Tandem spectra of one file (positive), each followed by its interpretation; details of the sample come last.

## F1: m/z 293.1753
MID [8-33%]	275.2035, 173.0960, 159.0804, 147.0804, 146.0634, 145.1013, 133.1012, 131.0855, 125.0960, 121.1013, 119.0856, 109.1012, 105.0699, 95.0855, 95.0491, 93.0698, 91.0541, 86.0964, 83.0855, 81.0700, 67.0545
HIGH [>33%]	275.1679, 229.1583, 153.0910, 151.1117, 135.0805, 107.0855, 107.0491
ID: Level 4: C17H24O4 | [M+H]+. Observed at 3.2 min.
Fragment ions: 67.0545 C5H7+ | 81.0700 C6H9+ | 83.0855 C6H11+ | 91.0541 C7H7+ | 93.0698 C7H9+ | 95.0491 C6H7O+ | 95.0855 C7H11+ | 105.0699 C8H9+ | 107.0491 C7H7O+ | 107.0855 C8H11+ | 109.1012 C8H13+ | 119.0856 C9H11+ | 121.1013 C9H13+ | 125.0960 C8H13O+ | 131.0855 C10H11+ | 133.1012 C10H13+ | 135.0805 C9H11O+ | 145.1013 C11H13+ | 147.0804 C10H11O+ | 151.1117 C10H15O+ | 153.0910 C9H13O2+ | 159.0804 C11H11O+ | 173.0960 C12H13O+ | 229.1583 C16H21O+ (CH2O2 + H2O lost)

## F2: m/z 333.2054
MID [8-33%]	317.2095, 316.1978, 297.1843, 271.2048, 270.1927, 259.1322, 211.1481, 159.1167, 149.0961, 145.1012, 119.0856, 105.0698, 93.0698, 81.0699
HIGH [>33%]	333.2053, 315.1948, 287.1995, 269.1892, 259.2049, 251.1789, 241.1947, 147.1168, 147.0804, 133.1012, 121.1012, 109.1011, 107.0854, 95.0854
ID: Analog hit: a known compound | C=CC1(C)CC(O)C2(CCC3C(C)(C(=O)O)CCCC3(C)C2=O)C1 | [M+H]+ | delta -2.0157 | -H2. (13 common, 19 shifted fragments) Likely C20H28O4, observed as [M+H]+. The scaffold is a hypothesis. Observed at 3.3 min.
Fragment ions: 105.0698 C8H9+ | 107.0854 C8H11+ | 109.1011 C8H13+ | 119.0856 C9H11+ | 121.1012 C9H13+ | 133.1012 C10H13+ | 145.1012 C11H13+ | 147.1168 C11H15+ | 149.0961 C10H13O+ | 159.1167 C12H15+ | 211.1481 C16H19+ | 241.1947 C18H25+ (C2H4O4 lost) | 251.1789 C19H23+ (CH6O4 lost) | 269.1892 C19H25O+ (CH2O2 + H2O lost) | 271.2048 C19H27O+ (CH2O3 lost) | 287.1995 C19H27O2+ (CH2O2 lost) | 297.1843 C20H25O2+ (2 H2O lost) | 315.1948 C20H27O3+ (H2O lost) | 333.2053 C20H29O4+ precursor

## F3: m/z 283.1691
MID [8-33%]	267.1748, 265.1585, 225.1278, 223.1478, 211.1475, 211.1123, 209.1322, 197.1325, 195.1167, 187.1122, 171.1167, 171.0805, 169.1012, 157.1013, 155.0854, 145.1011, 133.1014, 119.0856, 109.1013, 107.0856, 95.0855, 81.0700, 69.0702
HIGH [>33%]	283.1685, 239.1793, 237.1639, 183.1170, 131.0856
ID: Level 4: C19H23O2+. Observed at 3.3 min.
Fragment ions: 69.0702 C5H9+ | 81.0700 C6H9+ | 95.0855 C7H11+ | 107.0856 C8H11+ | 109.1013 C8H13+ | 119.0856 C9H11+ | 131.0856 C10H11+ | 133.1014 C10H13+ | 145.1011 C11H13+ | 155.0854 C12H11+ | 157.1013 C12H13+ | 169.1012 C13H13+ | 171.0805 C12H11O+ | 171.1167 C13H15+ | 183.1170 C14H15+ | 187.1122 C13H15O+ (C6H8O lost) | 195.1167 C15H15+ (C4H8O2 lost) | 197.1325 C15H17+ (C4H6O2 lost) | 209.1322 C16H17+ (C3H6O2 lost) | 211.1123 C15H15O+ (C4H8O lost) | 211.1475 C16H19+ (C3H4O2 lost) | 223.1478 C17H19+ (C2H4O2 lost) | 225.1278 C16H17O+ (C3H6O lost) | 237.1639 C18H21+ (CH2O2 lost) | 239.1793 C18H23+ (CO2 lost) | 265.1585 C19H21O+ (H2O lost) | 283.1685 C19H23O2+ precursor

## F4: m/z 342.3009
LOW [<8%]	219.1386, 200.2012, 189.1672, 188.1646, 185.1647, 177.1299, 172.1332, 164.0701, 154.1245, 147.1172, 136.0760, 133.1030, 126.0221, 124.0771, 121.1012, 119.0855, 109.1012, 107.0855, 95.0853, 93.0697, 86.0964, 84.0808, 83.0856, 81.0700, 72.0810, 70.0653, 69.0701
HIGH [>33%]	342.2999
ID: Composition C20H40NO3+; not identified further. Observed at 3.3 min.
Fragment ions: 69.0701 C5H9+ | 70.0653 C4H8N+ | 72.0810 C4H10N+ | 81.0700 C6H9+ | 83.0856 C6H11+ | 84.0808 C5H10N+ | 86.0964 C5H12N+ | 93.0697 C7H9+ | 95.0853 C7H11+ | 107.0855 C8H11+ | 109.1012 C8H13+ | 119.0855 C9H11+ | 121.1012 C9H13+ | 136.0760 C8H10NO+ | 147.1172 C11H15+ | 172.1332 C9H18NO2+ | 188.1646 C10H22NO2+ | 200.2012 C12H26NO+ | 342.2999 C20H40NO3+ precursor

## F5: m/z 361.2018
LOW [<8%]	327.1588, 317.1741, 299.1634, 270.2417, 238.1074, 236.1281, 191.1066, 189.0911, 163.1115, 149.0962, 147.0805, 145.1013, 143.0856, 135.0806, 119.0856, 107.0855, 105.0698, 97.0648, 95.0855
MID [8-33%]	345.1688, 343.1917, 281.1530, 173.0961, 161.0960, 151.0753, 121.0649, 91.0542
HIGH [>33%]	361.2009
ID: Composition C21H29O5+; not identified further. Observed at 3.4 min.
Fragment ions: 91.0542 C7H7+ | 95.0855 C7H11+ | 97.0648 C6H9O+ | 105.0698 C8H9+ | 107.0855 C8H11+ | 119.0856 C9H11+ | 121.0649 C8H9O+ | 135.0806 C9H11O+ | 143.0856 C11H11+ | 145.1013 C11H13+ | 147.0805 C10H11O+ | 149.0962 C10H13O+ | 151.0753 C9H11O2+ | 161.0960 C11H13O+ | 163.1115 C11H15O+ | 173.0961 C12H13O+ | 189.0911 C12H13O2+ | 191.1066 C12H15O2+ | 281.1530 C19H21O2+ (C2H8O3 lost) | 299.1634 C19H23O3+ (C2H6O2 lost) | 317.1741 C19H25O4+ (C2H4O lost) | 327.1588 C20H23O4+ (CH6O lost) | 343.1917 C21H27O4+ (H2O lost) | 345.1688 C20H25O5+ (CH4 lost) | 361.2009 C21H29O5+ precursor
Ranked candidates for C21H28O5 [M+H]+: CC12OCC3OC4=C5CC=C6CC(O)C(O)CC6(C)C5CCC4(CO1)C32: 0.06 | CC12CCC(=O)C=C1CCC1C2C(O)CC2(C)C1CC1OC12C(=O)CO: 0.03 | Aldosterone, CC12CCC(=O)C=C1CCC1C2C(O)CC2(C=O)C(C(=O)CO)CCC12: 0.03 | something else: 0.88

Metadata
Source: Mus musculus
Mass spectrometer: Q Exactive
Time: age 14 weeks
Method: RPLC positive mode Q Exactive
Genotype: Ldlr knockout
Health: obstructive sleep apnea model
Medium: high-fat diet
Material: feces
Treatment: intermittent hypoxia and hypercapnia
Dataset: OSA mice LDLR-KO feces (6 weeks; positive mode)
